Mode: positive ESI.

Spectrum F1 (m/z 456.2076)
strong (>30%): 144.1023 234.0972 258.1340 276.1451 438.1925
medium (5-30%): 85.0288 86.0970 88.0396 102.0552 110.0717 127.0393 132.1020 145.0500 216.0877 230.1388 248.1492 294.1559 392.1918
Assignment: Fragment formulas: 276.1451 C12H22NO6+, 258.1340 C12H20NO5+, 230.1388 C11H20NO4+, 144.1023 C7H14NO2+. Ion C18H34NO12+, likely [M+H]+ of C18H33NO12; structure open. Elutes at 4.2 min.

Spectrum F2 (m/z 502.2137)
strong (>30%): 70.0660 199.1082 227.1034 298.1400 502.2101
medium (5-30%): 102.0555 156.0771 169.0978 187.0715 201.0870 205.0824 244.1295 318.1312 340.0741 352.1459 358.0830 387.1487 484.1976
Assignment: Peaks explained: 227.1034 C10H15N2O4+, 70.0660 C4H8N+. Ion C20H32N5O10+, likely [M+H]+ of C20H31N5O10; structure open. Likely class: Polypeptides. Elutes at 4.4 min.

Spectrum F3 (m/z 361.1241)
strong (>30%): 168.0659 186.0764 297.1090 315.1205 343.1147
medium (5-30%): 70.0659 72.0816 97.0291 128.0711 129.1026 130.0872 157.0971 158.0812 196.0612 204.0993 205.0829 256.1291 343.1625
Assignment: Main product ions: 343.1147 C14H19N2O8+, 297.1090 C13H17N2O6+, 186.0764 C8H12NO4+, 168.0659 C8H10NO3+. The ion is C14H21N2O9+. Elutes at 4.4 min.

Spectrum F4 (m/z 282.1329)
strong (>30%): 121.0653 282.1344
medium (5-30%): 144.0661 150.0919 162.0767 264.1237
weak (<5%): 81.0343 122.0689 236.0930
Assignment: Assigned ions: 264.1237 C14H18NO4+, 236.0930 C12H14NO4+, 162.0767 C6H12NO4+, 150.0919 C9H12NO+, 144.0661 C6H10NO3+, 121.0653 C8H9O+. The ion is C14H20NO5+. Elutes at 4.6 min.

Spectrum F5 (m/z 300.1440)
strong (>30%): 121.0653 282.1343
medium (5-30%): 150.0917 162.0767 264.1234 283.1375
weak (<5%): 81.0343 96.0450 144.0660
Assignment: Ion C14H22NO6+, likely [M+H]+ of C14H21NO6; structure open. Elutes at 4.2 min.
Structure candidates for C14H21NO6 [M+H]+, most likely first: Oc1ccc(CCNCC2(O)OCC(O)C(O)C2O)cc1 (in silico) 6%; OCC1OC(O)(CNCCc2ccc(O)cc2)C(O)C1O (in silico) 5%; something else 89%

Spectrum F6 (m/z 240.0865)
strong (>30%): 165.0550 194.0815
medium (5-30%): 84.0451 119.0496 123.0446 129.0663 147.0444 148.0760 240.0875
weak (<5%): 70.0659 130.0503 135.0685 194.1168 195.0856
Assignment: Main product ions: 194.0815 C10H12NO3+, 165.0550 C9H9O3+. The ion is C11H14NO5+. Likely class: Carboxylic acids and derivatives. Elutes at 4.3 min.

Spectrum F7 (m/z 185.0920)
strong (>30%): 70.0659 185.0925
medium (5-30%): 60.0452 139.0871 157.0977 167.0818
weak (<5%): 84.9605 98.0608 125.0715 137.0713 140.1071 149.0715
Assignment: Main product ions: 157.0977 C7H13N2O2+, 70.0659 C4H8N+, 60.0452 C2H6NO+. The ion is C8H13N2O3+. Likely class: Carboxylic acids and derivatives. Elutes at 4.5 min.
Structure candidates for C8H12N2O3 [M+H]+, most likely first: O=C1NC(CO)C(=O)N2CCCC12 47%; something else 53%

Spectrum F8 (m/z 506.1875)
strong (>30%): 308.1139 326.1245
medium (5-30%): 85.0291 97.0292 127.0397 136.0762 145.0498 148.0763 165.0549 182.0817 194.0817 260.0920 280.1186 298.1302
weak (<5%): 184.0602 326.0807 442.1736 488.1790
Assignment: Fragments: 326.1245 C15H20NO7+, 308.1139 C15H18NO6+, 280.1186 C14H18NO5+, 182.0817 C9H12NO3+. Ion C21H32NO13+, likely [M+H]+ of C21H31NO13; structure open. Elutes at 4.4 min.

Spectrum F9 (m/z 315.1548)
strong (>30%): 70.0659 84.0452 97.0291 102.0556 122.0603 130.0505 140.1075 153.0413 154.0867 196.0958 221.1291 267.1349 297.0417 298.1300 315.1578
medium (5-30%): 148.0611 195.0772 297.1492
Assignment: Fragments: 267.1349 C13H19N2O4+, 221.1291 C12H17N2O2+, 140.1075 C8H14NO+, 84.0452 C4H6NO+. Best ion formula, uncertain: C14H23N2O6+. Elutes at 4.2 min.

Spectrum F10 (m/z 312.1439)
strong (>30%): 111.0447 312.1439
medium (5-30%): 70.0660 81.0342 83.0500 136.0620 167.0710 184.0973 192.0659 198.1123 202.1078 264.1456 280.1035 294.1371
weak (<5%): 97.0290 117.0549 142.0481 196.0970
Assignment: Fragment formulas: 192.0659 C10H10NO3+, 111.0447 C6H7O2+, 81.0342 C5H5O+, 70.0660 C4H8N+. Best ion formula, uncertain: C15H22NO6+. Elutes at 4.2 min.

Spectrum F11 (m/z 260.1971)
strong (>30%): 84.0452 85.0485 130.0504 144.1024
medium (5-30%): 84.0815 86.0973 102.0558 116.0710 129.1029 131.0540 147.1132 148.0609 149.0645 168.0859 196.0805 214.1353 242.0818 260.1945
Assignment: Ion C12H26N3O3+, likely [M+H]+ of C12H25N3O3; structure open. Elutes at 4.2 min.

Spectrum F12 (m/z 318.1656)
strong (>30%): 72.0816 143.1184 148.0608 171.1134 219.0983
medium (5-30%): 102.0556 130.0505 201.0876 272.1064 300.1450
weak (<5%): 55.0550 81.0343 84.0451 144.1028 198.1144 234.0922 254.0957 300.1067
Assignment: Peaks explained: 143.1184 C7H15N2O+, 72.0816 C4H10N+. Ion C13H24N3O6+, likely [M+H]+ of C13H23N3O6; structure open. Likely class: Polypeptides. Elutes at 4.4 min.
Structure candidates for C13H23N3O6 [M+H]+, most likely first: Ala-Val-Glu, CC(N)C(=O)NC(C(=O)NC(CCC(=O)O)C(=O)O)C(C)C 47%; something else 53%

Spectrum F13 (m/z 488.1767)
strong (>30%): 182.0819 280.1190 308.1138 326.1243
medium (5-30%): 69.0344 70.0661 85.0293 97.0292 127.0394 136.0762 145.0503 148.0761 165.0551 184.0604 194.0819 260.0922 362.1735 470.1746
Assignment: Main product ions: 326.1243 C15H20NO7+, 308.1138 C15H18NO6+, 280.1190 C14H18NO5+. The ion is C21H30NO12+. Elutes at 4.6 min.

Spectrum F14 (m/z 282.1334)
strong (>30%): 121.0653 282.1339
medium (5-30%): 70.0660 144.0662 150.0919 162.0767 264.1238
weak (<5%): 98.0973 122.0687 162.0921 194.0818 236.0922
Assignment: The ion is C14H20NO5+. Elutes at 4.2 min.

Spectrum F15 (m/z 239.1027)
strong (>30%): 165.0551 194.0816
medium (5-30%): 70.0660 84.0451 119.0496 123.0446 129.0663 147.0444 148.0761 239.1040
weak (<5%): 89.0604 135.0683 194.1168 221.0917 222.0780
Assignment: Peaks explained: 194.0816 C10H12NO3+, 165.0551 C9H9O3+, 148.0761 C9H10NO+, 147.0444 C9H7O2+, 123.0446 C7H7O2+, 84.0451 C4H6NO+. Ion C11H15N2O4+, likely [M+H]+ of C11H14N2O4; structure open. Likely class: Carboxylic acids and derivatives. Elutes at 4.3 min.

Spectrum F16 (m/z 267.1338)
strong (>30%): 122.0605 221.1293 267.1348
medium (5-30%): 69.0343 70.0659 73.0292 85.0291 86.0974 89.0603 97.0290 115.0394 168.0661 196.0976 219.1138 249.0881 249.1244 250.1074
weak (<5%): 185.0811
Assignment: Fragment formulas: 221.1293 C12H17N2O2+, 122.0605 C7H8NO+. The ion is C13H19N2O4+. Elutes at 4.3 min.

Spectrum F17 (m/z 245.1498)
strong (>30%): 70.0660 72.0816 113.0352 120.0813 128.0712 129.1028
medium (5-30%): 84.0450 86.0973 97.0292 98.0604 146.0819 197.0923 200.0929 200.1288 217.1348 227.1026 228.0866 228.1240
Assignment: Peaks explained: 128.0712 C6H10NO2+, 113.0352 C4H5N2O2+, 70.0660 C4H8N+. The ion is C11H21N2O4+. Likely class: Carboxylic acids and derivatives. Elutes at 4.4 min.

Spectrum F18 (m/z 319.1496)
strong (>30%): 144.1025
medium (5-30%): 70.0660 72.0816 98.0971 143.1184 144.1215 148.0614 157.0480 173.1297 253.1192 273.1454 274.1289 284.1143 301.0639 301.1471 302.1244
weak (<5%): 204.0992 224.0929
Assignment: Fragments: 144.1025 C7H14NO2+, 72.0816 C4H10N+. Ion C13H23N2O7+, likely [M+H]+ of C13H22N2O7; structure open. Likely class: Carboxylic acids and derivatives. Elutes at 4.2 min.

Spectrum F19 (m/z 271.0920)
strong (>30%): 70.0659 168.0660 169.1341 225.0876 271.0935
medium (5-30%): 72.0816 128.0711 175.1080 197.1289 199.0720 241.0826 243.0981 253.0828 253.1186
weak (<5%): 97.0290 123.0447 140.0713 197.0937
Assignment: Peaks explained: 243.0981 C10H15N2O5+, 241.0826 C10H13N2O5+, 225.0876 C10H13N2O4+, 168.0660 C8H10NO3+, 128.0711 C6H10NO2+, 70.0659 C4H8N+. The ion is C11H15N2O6+. Likely class: Carboxylic acids and derivatives. Elutes at 4.2 min.

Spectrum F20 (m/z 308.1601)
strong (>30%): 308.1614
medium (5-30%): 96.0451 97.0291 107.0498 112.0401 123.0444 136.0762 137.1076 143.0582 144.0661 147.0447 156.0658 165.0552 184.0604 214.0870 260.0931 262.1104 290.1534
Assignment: Fragment formulas: 165.0552 C9H9O3+, 97.0291 C5H5O2+. Ion C15H22N3O4+; neutral C15H21N3O4, RDBE 7; structure open. Elutes at 4.2 min.

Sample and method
Source given for the study: cereal vinegar sediment (food)
Acquired on: Q Exactive HF-X
Preparation in this study: 100 mg sediment extracted with 80% methanol containing 2-chlorophenylalanine, bead grinding, ultrasonication, centrifugation, 0.22 um filtration. Vanquish UHPLC, HSS T3 column, Q Exactive HF-X, positive mode, DDA HCD.
Method: positive mode, HSS T3, Q Exactive HF-X
Material: cereal vinegar sediment
Extract: 80% methanol
Study: LC-MS raw data for cereal vinegar sediments
Accession: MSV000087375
